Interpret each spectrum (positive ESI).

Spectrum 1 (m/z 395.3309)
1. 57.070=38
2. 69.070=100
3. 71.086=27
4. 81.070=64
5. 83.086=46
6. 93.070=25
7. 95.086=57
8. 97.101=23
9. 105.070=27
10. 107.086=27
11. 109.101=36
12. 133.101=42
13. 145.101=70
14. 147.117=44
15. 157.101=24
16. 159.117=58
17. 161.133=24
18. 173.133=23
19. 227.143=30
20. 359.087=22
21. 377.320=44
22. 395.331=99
Composition C28H43O+; not identified further. Class: Steroids and steroid derivatives. RT = 8.4 min.
Annotated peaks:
  57.070 C4H9+
  69.070 C5H9+
  71.086 C5H11+
  81.070 C6H9+
  83.086 C6H11+
  93.070 C7H9+
  95.086 C7H11+
  97.101 C7H13+
  105.070 C8H9+
  107.086 C8H11+
  109.101 C8H13+
  157.101 C12H13+
  227.143 C16H19O+
  377.320 C28H41+ (loss of H2O)
  395.331 C28H43O+ (precursor)

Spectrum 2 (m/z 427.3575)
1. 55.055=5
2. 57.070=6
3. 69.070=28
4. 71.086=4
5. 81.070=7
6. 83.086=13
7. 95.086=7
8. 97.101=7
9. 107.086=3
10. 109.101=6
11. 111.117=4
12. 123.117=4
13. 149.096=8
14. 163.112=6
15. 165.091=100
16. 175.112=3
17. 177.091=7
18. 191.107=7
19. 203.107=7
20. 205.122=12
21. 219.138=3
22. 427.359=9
Composition C29H47O2+; not identified further. Class: Prenol lipids. RT = 8.1 min.
Annotated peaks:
  55.055 C4H7+
  57.070 C4H9+
  69.070 C5H9+
  81.070 C6H9+
  83.086 C6H11+
  95.086 C7H11+
  97.101 C7H13+
  109.101 C8H13+
  111.117 C8H15+
  149.096 C10H13O+
  163.112 C11H15O+
  165.091 C10H13O2+
  177.091 C11H13O2+
  191.107 C12H15O2+
  203.107 C13H15O2+
  205.122 C13H17O2+
  427.359 C29H47O2+ (precursor)

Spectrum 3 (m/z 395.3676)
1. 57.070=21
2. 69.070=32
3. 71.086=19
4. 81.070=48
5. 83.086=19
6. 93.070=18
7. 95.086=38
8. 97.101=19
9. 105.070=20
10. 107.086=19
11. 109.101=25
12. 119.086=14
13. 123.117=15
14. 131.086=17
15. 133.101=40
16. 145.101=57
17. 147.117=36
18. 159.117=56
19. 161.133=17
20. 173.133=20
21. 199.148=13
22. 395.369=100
Composition C29H47+; not identified further. Class: Steroids and steroid derivatives. RT = 8.0 min.
Annotated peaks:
  57.070 C4H9+
  69.070 C5H9+
  71.086 C5H11+
  81.070 C6H9+
  83.086 C6H11+
  93.070 C7H9+
  95.086 C7H11+
  97.101 C7H13+
  105.070 C8H9+
  107.086 C8H11+
  109.101 C8H13+
  119.086 C9H11+
  131.086 C10H11+
  199.148 C15H19+
  395.369 C29H47+ (precursor)

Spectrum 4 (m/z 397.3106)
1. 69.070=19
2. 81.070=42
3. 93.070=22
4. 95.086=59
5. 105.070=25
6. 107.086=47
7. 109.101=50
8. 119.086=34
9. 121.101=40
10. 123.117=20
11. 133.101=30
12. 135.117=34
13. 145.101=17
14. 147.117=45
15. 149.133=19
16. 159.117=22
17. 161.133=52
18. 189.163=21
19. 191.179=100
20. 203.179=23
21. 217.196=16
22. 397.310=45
Composition C27H41O2+; not identified further. RT = 8.0 min.
Annotated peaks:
  69.070 C5H9+
  81.070 C6H9+
  93.070 C7H9+
  95.086 C7H11+
  105.070 C8H9+
  107.086 C8H11+
  109.101 C8H13+
  119.086 C9H11+
  149.133 C11H17+
  189.163 C14H21+
  191.179 C14H23+
  203.179 C15H23+
  217.196 C16H25+
  397.310 C27H41O2+ (precursor)

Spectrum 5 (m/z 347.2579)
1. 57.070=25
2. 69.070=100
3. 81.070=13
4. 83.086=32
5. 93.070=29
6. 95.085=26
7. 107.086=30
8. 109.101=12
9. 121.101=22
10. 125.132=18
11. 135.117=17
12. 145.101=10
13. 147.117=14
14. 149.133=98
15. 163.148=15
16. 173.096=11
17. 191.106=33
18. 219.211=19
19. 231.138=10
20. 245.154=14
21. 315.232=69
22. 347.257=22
Ion C22H35O3+, likely [M+H]+ of C22H34O3; structure open. RT = 8.4 min.
Annotated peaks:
  57.070 C4H9+
  69.070 C5H9+
  81.070 C6H9+
  83.086 C6H11+
  93.070 C7H9+
  95.085 C7H11+
  107.086 C8H11+
  109.101 C8H13+
  125.132 C9H17+
  149.133 C11H17+
  163.148 C12H19+
  173.096 C12H13O+
  191.106 C12H15O2+
  219.211 C16H27+
  231.138 C15H19O2+
  245.154 C16H21O2+
  315.232 C21H31O2+ (loss of CH4O)
  347.257 C22H35O3+ (precursor)
Ranked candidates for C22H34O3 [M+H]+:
  Volemolide, COC12CCC3(C)C(CCC3C(C)C=CC(C)C(C)C)C1=CC(=O)O2 43%
  COC(=O)C1=CC(=O)CCC2(C)C1CCC2C(C)C=CC(C)C(C)C 6%
  Demethylincisterol A5, CC(=CC(C)C1CCC2C3=CC(=O)OC3(O)CCC21C)C(C)C(C)C 4%
  not listed 47%

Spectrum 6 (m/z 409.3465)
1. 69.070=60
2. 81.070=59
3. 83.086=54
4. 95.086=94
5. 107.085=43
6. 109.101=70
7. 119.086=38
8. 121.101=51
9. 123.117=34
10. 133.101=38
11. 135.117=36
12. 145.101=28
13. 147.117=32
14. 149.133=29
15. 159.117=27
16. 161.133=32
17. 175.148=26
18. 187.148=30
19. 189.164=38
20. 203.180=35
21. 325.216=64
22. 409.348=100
Composition C29H45O+; not identified further. RT = 8.5 min.
Annotated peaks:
  69.070 C5H9+
  81.070 C6H9+
  83.086 C6H11+
  95.086 C7H11+
  107.085 C8H11+
  109.101 C8H13+
  119.086 C9H11+
  149.133 C11H17+
  175.148 C13H19+
  187.148 C14H19+
  189.164 C14H21+
  203.180 C15H23+
  409.348 C29H45O+ (precursor)

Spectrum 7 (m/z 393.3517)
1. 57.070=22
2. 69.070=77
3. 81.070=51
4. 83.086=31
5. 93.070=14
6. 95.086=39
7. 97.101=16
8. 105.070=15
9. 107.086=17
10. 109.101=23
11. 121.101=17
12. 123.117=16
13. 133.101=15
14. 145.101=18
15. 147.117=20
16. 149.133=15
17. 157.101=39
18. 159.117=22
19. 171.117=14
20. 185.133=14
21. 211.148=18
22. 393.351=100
Ion formula probably C29H45+. RT = 8.3 min.
Annotated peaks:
  57.070 C4H9+
  69.070 C5H9+
  81.070 C6H9+
  83.086 C6H11+
  93.070 C7H9+
  95.086 C7H11+
  97.101 C7H13+
  105.070 C8H9+
  107.086 C8H11+
  109.101 C8H13+
  149.133 C11H17+
  157.101 C12H13+
  171.117 C13H15+
  185.133 C14H17+
  211.148 C16H19+
  393.351 C29H45+ (precursor)

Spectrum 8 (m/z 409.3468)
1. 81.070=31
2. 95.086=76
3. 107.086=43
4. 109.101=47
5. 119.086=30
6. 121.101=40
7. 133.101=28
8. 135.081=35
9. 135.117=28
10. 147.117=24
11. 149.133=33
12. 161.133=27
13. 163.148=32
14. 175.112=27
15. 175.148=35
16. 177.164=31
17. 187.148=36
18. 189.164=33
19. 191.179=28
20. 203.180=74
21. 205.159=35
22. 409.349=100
Composition C29H45O+; not identified further. Class: Prenol lipids. RT = 8.1 min.
Annotated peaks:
  81.070 C6H9+
  95.086 C7H11+
  107.086 C8H11+
  109.101 C8H13+
  119.086 C9H11+
  135.081 C9H11O+
  149.133 C11H17+
  163.148 C12H19+
  175.112 C12H15O+
  175.148 C13H19+
  177.164 C13H21+
  187.148 C14H19+
  189.164 C14H21+
  191.179 C14H23+
  203.180 C15H23+
  205.159 C14H21O+
  409.349 C29H45O+ (precursor)

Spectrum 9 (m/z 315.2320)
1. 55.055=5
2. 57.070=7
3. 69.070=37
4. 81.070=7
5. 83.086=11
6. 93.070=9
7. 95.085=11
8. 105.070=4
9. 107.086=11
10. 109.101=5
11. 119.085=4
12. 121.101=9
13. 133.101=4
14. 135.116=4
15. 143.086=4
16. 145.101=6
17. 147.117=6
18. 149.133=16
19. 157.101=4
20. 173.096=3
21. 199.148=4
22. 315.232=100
Composition C21H31O2+; not identified further. RT = 8.4 min.
Annotated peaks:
  55.055 C4H7+
  57.070 C4H9+
  69.070 C5H9+
  81.070 C6H9+
  83.086 C6H11+
  93.070 C7H9+
  95.085 C7H11+
  105.070 C8H9+
  107.086 C8H11+
  109.101 C8H13+
  119.085 C9H11+
  143.086 C11H11+
  149.133 C11H17+
  157.101 C12H13+
  173.096 C12H13O+
  199.148 C15H19+
  315.232 C21H31O2+ (precursor)

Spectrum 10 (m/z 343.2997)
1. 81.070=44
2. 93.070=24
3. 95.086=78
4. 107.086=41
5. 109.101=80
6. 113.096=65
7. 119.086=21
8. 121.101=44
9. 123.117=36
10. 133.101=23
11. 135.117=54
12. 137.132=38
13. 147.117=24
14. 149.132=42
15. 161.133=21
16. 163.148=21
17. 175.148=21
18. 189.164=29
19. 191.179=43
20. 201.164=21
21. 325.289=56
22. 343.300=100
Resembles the [M+H-H2O]+ spectrum of 24(S)-hydroxycholesterol (CC(C)C(O)CCC(C)C1CCC2C3CC=C4CC(O)CCC4(C)C3CCC12C, m/z 385.3465); the precursor differs by -C3H6. That gives C24H39O+. The scaffold is a hypothesis. RT = 8.2 min.
Annotated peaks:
  81.070 C6H9+
  93.070 C7H9+
  95.086 C7H11+
  107.086 C8H11+
  109.101 C8H13+
  119.086 C9H11+
  137.132 C10H17+
  149.132 C11H17+
  163.148 C12H19+
  175.148 C13H19+
  189.164 C14H21+
  191.179 C14H23+
  201.164 C15H21+
  325.289 C24H37+ (loss of H2O)
  343.300 C24H39O+ (precursor)

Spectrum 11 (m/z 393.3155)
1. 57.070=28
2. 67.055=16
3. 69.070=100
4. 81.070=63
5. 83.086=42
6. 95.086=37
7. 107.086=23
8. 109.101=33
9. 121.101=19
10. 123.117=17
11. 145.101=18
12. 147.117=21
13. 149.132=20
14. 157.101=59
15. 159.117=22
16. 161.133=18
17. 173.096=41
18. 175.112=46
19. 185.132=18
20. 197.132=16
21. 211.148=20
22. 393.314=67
Ion formula probably C28H41O+. RT = 8.4 min.
Annotated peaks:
  57.070 C4H9+
  67.055 C5H7+
  69.070 C5H9+
  81.070 C6H9+
  83.086 C6H11+
  95.086 C7H11+
  107.086 C8H11+
  109.101 C8H13+
  149.132 C11H17+
  157.101 C12H13+
  173.096 C12H13O+
  175.112 C12H15O+
  185.132 C14H17+
  197.132 C15H17+
  211.148 C16H19+
  393.314 C28H41O+ (precursor)

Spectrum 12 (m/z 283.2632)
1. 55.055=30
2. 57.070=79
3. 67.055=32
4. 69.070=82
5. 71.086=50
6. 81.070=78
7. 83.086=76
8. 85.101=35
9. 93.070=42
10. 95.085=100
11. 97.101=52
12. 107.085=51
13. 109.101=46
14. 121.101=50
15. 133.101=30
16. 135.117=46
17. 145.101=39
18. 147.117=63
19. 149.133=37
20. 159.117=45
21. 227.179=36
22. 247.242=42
Ion C18H35O2+, likely [M+H]+ of C18H34O2; structure open. RT = 8.4 min.
Annotated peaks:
  55.055 C4H7+
  57.070 C4H9+
  67.055 C5H7+
  69.070 C5H9+
  71.086 C5H11+
  81.070 C6H9+
  83.086 C6H11+
  85.101 C6H13+
  93.070 C7H9+
  95.085 C7H11+
  97.101 C7H13+
  107.085 C8H11+
  109.101 C8H13+
  149.133 C11H17+
  247.242 C18H31+ (loss of 2 H2O)

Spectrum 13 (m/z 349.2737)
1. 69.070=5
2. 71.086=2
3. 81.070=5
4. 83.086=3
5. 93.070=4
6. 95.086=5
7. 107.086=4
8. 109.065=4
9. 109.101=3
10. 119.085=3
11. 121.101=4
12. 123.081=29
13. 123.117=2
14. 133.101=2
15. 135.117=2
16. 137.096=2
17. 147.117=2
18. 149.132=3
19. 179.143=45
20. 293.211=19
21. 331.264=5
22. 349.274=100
Ion C22H37O3+, likely [M+H]+ of C22H36O3; structure open. RT = 8.0 min.
Annotated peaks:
  69.070 C5H9+
  71.086 C5H11+
  81.070 C6H9+
  83.086 C6H11+
  93.070 C7H9+
  95.086 C7H11+
  107.086 C8H11+
  109.065 C7H9O+
  109.101 C8H13+
  119.085 C9H11+
  123.081 C8H11O+
  137.096 C9H13O+
  149.132 C11H17+
  179.143 C12H19O+
  293.211 C18H29O3+ (loss of C4H8)
  331.264 C22H35O2+ (loss of H2O)
  349.274 C22H37O3+ (precursor)
Ranked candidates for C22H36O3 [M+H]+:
  12,15-Epoxy-13,14-dimethyleicosa-10,12,14-trienoic acid, CCCCCc1oc(C=CCCCCCCCCC(=O)O)c(C)c1C 38%
  not listed 62%

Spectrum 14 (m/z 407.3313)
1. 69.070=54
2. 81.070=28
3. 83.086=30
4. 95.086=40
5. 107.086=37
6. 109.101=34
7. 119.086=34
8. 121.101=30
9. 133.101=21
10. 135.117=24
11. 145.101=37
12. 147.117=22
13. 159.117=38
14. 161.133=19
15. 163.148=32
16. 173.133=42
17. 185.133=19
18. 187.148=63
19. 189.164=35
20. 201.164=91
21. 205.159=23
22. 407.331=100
Composition C29H43O+; not identified further. RT = 7.8 min.
Annotated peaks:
  69.070 C5H9+
  81.070 C6H9+
  83.086 C6H11+
  95.086 C7H11+
  107.086 C8H11+
  109.101 C8H13+
  119.086 C9H11+
  163.148 C12H19+
  185.133 C14H17+
  187.148 C14H19+
  189.164 C14H21+
  201.164 C15H21+
  205.159 C14H21O+
  407.331 C29H43O+ (precursor)

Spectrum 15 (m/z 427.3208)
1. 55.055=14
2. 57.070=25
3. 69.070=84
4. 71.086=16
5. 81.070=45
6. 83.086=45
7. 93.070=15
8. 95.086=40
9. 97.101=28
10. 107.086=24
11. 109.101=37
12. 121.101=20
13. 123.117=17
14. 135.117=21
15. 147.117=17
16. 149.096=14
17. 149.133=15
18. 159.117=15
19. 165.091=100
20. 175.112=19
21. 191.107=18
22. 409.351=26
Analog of Ergosterol peroxide (CC(C)C(C)C=CC(C)C1CCC2C1(C)CCC1C23C=CC2(CC(O)CCC12C)OO3); mass difference -2.0157, -H2. Ion C28H43O3+, neutral C28H42O3. Treat the relationship as a lead only. RT = 8.2 min.
Annotated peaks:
  55.055 C4H7+
  57.070 C4H9+
  69.070 C5H9+
  81.070 C6H9+
  83.086 C6H11+
  93.070 C7H9+
  95.086 C7H11+
  97.101 C7H13+
  107.086 C8H11+
  109.101 C8H13+
  149.096 C10H13O+
  149.133 C11H17+
  175.112 C12H15O+
  191.107 C12H15O2+

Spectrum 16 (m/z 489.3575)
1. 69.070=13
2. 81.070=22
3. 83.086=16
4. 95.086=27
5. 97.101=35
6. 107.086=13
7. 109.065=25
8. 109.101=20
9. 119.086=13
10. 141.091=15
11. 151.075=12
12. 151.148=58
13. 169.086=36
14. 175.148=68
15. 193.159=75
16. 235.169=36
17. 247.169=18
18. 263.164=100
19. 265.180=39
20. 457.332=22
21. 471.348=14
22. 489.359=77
Composition C30H49O5+; not identified further. RT = 7.8 min.
Annotated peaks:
  69.070 C5H9+
  81.070 C6H9+
  83.086 C6H11+
  95.086 C7H11+
  97.101 C7H13+
  107.086 C8H11+
  109.065 C7H9O+
  109.101 C8H13+
  119.086 C9H11+
  141.091 C8H13O2+
  151.075 C9H11O2+
  151.148 C11H19+
  169.086 C9H13O3+
  175.148 C13H19+
  193.159 C13H21O+
  235.169 C15H23O2+
  247.169 C16H23O2+
  263.164 C16H23O3+
  265.180 C16H25O3+
  457.332 C29H45O4+ (loss of CH4O)
  471.348 C30H47O4+ (loss of H2O)
  489.359 C30H49O5+ (precursor)

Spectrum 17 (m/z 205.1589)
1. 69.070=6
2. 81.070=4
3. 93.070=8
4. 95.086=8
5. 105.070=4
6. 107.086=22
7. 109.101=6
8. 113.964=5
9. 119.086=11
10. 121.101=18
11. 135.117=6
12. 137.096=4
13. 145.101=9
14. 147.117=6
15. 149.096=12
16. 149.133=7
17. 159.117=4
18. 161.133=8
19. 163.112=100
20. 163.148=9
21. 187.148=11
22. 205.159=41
Composition C14H21O+; not identified further. RT = 8.1 min.
Annotated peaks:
  69.070 C5H9+
  93.070 C7H9+
  95.086 C7H11+
  107.086 C8H11+ (loss of C6H10O)
  109.101 C8H13+ (loss of C6H8O)
  119.086 C9H11+ (loss of C5H10O)
  149.096 C10H13O+ (loss of C4H8)
  149.133 C11H17+ (loss of C3H4O)
  163.112 C11H15O+ (loss of C3H6)
  163.148 C12H19+ (loss of C2H2O)
  187.148 C14H19+ (loss of H2O)
  205.159 C14H21O+ (precursor)

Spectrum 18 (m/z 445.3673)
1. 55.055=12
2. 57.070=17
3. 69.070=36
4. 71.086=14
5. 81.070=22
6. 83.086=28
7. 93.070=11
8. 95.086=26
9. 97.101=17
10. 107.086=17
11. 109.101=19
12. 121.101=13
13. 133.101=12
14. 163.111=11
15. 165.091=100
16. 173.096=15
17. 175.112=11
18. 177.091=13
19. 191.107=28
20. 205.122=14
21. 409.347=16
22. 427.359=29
Composition C29H49O3+; not identified further. Class: Prenol lipids. RT = 8.1 min.
Annotated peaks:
  55.055 C4H7+
  57.070 C4H9+
  69.070 C5H9+
  71.086 C5H11+
  81.070 C6H9+
  83.086 C6H11+
  93.070 C7H9+
  95.086 C7H11+
  97.101 C7H13+
  107.086 C8H11+
  109.101 C8H13+
  163.111 C11H15O+
  165.091 C10H13O2+
  173.096 C12H13O+
  175.112 C12H15O+
  177.091 C11H13O2+
  191.107 C12H15O2+
  205.122 C13H17O2+
  409.347 C29H45O+ (loss of 2 H2O)

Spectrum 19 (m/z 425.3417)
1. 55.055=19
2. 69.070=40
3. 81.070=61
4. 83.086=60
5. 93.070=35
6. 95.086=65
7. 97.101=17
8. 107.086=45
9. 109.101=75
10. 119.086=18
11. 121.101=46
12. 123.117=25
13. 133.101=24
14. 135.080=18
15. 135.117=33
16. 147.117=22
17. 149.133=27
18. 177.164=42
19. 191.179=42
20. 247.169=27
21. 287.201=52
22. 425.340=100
Composition C29H45O2+; not identified further. Class: Steroids and steroid derivatives. RT = 8.1 min.
Annotated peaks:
  55.055 C4H7+
  69.070 C5H9+
  81.070 C6H9+
  83.086 C6H11+
  93.070 C7H9+
  95.086 C7H11+
  97.101 C7H13+
  107.086 C8H11+
  109.101 C8H13+
  119.086 C9H11+
  135.080 C9H11O+
  149.133 C11H17+
  177.164 C13H21+
  191.179 C14H23+
  247.169 C16H23O2+
  287.201 C19H27O2+
  425.340 C29H45O2+ (precursor)

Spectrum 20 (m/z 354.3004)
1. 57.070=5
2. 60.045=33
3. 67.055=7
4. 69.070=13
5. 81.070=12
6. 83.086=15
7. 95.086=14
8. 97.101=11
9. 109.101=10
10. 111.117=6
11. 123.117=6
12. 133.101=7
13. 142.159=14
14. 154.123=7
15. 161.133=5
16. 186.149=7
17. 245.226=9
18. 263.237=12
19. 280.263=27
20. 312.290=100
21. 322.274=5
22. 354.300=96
Composition C21H40NO3+; not identified further. Class: Fatty Acyls. RT = 8.3 min.
Annotated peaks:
  57.070 C4H9+
  60.045 C2H6NO+
  67.055 C5H7+
  69.070 C5H9+
  81.070 C6H9+
  83.086 C6H11+
  95.086 C7H11+
  97.101 C7H13+
  109.101 C8H13+
  111.117 C8H15+
  142.159 C9H20N+
  154.123 C9H16NO+
  186.149 C10H20NO2+
  245.226 C18H29+
  263.237 C18H31O+ (loss of C3H9NO2)
  280.263 C18H34NO+ (loss of C3H6O2)
  312.290 C19H38NO2+ (loss of C2H2O)
  322.274 C20H36NO2+ (loss of CH4O)
  354.300 C21H40NO3+ (precursor)

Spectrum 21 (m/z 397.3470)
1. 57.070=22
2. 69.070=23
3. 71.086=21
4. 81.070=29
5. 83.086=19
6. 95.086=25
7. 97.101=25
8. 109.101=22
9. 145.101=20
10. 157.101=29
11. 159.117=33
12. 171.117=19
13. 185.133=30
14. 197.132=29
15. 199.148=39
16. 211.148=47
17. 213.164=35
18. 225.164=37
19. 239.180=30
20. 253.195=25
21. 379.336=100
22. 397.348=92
Composition C28H45O+; not identified further. Class: Steroids and steroid derivatives. RT = 7.9 min.
Annotated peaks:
  57.070 C4H9+
  69.070 C5H9+
  71.086 C5H11+
  81.070 C6H9+
  83.086 C6H11+
  95.086 C7H11+
  97.101 C7H13+
  109.101 C8H13+
  157.101 C12H13+
  171.117 C13H15+
  185.133 C14H17+
  197.132 C15H17+
  199.148 C15H19+
  211.148 C16H19+
  213.164 C16H21+
  225.164 C17H21+
  239.180 C18H23+
  253.195 C19H25+
  379.336 C28H43+ (loss of H2O)
  397.348 C28H45O+ (precursor)

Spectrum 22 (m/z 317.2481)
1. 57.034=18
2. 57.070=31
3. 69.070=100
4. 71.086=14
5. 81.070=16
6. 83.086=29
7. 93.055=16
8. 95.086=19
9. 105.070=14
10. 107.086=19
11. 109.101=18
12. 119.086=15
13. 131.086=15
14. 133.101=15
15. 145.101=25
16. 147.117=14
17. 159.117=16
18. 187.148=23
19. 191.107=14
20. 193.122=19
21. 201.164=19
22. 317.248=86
Ion C21H33O2+, likely [M+H]+ of C21H32O2; structure open. RT = 8.1 min.
Annotated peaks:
  57.034 C3H5O+
  57.070 C4H9+
  69.070 C5H9+
  71.086 C5H11+
  81.070 C6H9+
  83.086 C6H11+
  95.086 C7H11+
  105.070 C8H9+
  107.086 C8H11+
  109.101 C8H13+
  119.086 C9H11+
  131.086 C10H11+
  187.148 C14H19+
  191.107 C12H15O2+
  193.122 C12H17O2+
  201.164 C15H21+
  317.248 C21H33O2+ (precursor)

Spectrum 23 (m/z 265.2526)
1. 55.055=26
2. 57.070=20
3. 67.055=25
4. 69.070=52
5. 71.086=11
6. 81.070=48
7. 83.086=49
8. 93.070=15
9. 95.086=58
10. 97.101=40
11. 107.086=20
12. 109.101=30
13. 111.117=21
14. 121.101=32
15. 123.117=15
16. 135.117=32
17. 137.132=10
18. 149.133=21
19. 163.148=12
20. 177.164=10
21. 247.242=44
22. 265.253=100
FA 18:1, C18H34O2, [M+H-H2O]+ (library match). (fatty acid). RT = 8.4 min.
Annotated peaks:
  55.055 C4H7+
  57.070 C4H9+
  67.055 C5H7+
  69.070 C5H9+
  71.086 C5H11+
  81.070 C6H9+
  83.086 C6H11+
  93.070 C7H9+
  95.086 C7H11+
  97.101 C7H13+
  107.086 C8H11+
  109.101 C8H13+
  111.117 C8H15+
  137.132 C10H17+
  149.133 C11H17+
  163.148 C12H19+
  177.164 C13H21+ (loss of C5H12O)
  247.242 C18H31+ (loss of H2O)
  265.253 C18H33O+ (precursor)

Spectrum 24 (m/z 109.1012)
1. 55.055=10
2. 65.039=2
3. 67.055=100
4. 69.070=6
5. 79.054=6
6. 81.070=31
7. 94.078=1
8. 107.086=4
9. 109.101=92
Composition C8H13+; not identified further. RT = 8.5 min.
Annotated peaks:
  55.055 C4H7+ (loss of C4H6)
  67.055 C5H7+ (loss of C3H6)
  69.070 C5H9+ (loss of C3H4)
  79.054 C6H7+ (loss of C2H6)
  81.070 C6H9+ (loss of C2H4)
  109.101 C8H13+ (precursor)

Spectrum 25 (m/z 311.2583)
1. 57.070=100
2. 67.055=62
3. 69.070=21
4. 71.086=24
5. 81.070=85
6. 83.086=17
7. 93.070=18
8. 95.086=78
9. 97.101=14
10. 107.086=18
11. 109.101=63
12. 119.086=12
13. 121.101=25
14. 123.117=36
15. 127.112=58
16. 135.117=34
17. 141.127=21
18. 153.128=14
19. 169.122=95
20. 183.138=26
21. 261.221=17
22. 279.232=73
Composition C19H35O3+; not identified further. Class: Fatty Acyls. RT = 7.8 min.
Annotated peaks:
  57.070 C4H9+
  67.055 C5H7+
  69.070 C5H9+
  71.086 C5H11+
  81.070 C6H9+
  83.086 C6H11+
  93.070 C7H9+
  95.086 C7H11+
  97.101 C7H13+
  107.086 C8H11+
  109.101 C8H13+
  119.086 C9H11+
  127.112 C8H15O+
  141.127 C9H17O+
  153.128 C10H17O+
  169.122 C10H17O2+
  183.138 C11H19O2+
  261.221 C18H29O+ (loss of CH6O2)
  279.232 C18H31O2+ (loss of CH4O)

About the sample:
Source given for the study: environmental samples
MS platform: Q Exactive
Run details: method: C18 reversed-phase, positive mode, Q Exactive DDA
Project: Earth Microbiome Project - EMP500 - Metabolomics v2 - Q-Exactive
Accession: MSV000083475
